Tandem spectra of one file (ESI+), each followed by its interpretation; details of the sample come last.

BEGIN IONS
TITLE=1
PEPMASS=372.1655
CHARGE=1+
337.1283 100 C17H21O7+ loss of H2O + NH3
355.1389 57 C17H23O8+ loss of NH3
291.1229 57 C16H19O5+ loss of CH7NO3
319.1175 50 C17H19O6+ loss of 2 H2O + NH3
309.1333 48 C16H21O6+ loss of CH5NO2
319.1544 37
337.1653 34
273.1124 30 C16H17O4+ loss of CH9NO4
245.1174 28 C15H17O3+
231.1019 27 C14H15O3+
END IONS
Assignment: C17H26NO8+; most likely C17H22O8 as [M+NH4]+. No structure assigned. Retention time: 282 s.

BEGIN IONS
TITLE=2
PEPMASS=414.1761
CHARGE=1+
379.1386 100 C19H23O8+ loss of H2O + NH3
333.1333 62 C18H21O6+ loss of CH7NO3
361.1279 59 C19H21O7+ loss of 2 H2O + NH3
127.0755 58 C7H11O2+
397.1495 52 C19H25O9+ loss of NH3
351.1440 48 C18H23O7+ loss of CH5NO2
315.1227 41 C18H19O5+ loss of CH9NO4
361.1656 36
379.1774 34
117.0547 33 C5H9O3+
END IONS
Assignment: C19H28NO9+; most likely C19H24O9 as [M+NH4]+. No structure assigned. Retention time: 284 s.

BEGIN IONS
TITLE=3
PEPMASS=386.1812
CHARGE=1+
351.1441 100 C18H23O7+ loss of H2O + NH3
333.1333 60 C18H21O6+ loss of 2 H2O + NH3
305.1385 60 C17H21O5+ loss of CH7NO3
369.1534 52
287.1279 43 C17H19O4+ loss of CH9NO4
323.1490 36 C17H23O6+ loss of CH5NO2
259.1330 27 C16H19O3+
351.1065 25
291.1229 24 C16H19O5+ loss of C2H9NO3
245.1174 24 C15H17O3+
END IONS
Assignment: C18H28NO8+; most likely C18H24O8 as [M+NH4]+. No structure assigned. Retention time: 285 s.

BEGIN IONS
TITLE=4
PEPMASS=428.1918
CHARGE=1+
101.0598 100 C5H9O2+
89.0598 65 C4H9O2+
115.0755 55 C6H11O2+
133.0860 50 C6H13O3+
393.1549 41 C20H25O8+ loss of H2O + NH3
375.1441 35 C20H23O7+ loss of 2 H2O + NH3
347.1494 28 C19H23O6+ loss of CH7NO3
97.0649 21 C6H9O+
329.1387 20 C19H21O5+ loss of CH9NO4
411.1655 20 C20H27O9+ loss of NH3
END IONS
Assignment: C20H30NO9+; most likely C20H26O9 as [M+NH4]+. No structure assigned. Retention time: 286 s.

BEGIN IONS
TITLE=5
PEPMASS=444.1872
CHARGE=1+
127.0755 100 C7H11O2+
117.0547 70 C5H9O3+
103.0391 52 C4H7O3+
409.1501 49 C20H25O9+ loss of H2O + NH3
391.1393 35 C20H23O8+ loss of 2 H2O + NH3
363.1447 32 C19H23O7+ loss of CH7NO3
89.0599 29 C4H9O2+
345.1341 27 C19H21O6+ loss of CH9NO4
331.1184 22 C18H19O6+
131.0705 21 C6H11O3+
END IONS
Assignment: C20H30NO10+; most likely C20H26O10 as [M+NH4]+. No structure assigned. Retention time: 288 s.

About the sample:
Source given for the study: Ocean Environmental Samples
Instrument: Q Exactive
Run details: method: Q Exactive
Title: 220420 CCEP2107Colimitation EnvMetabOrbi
Keywords: Ocean
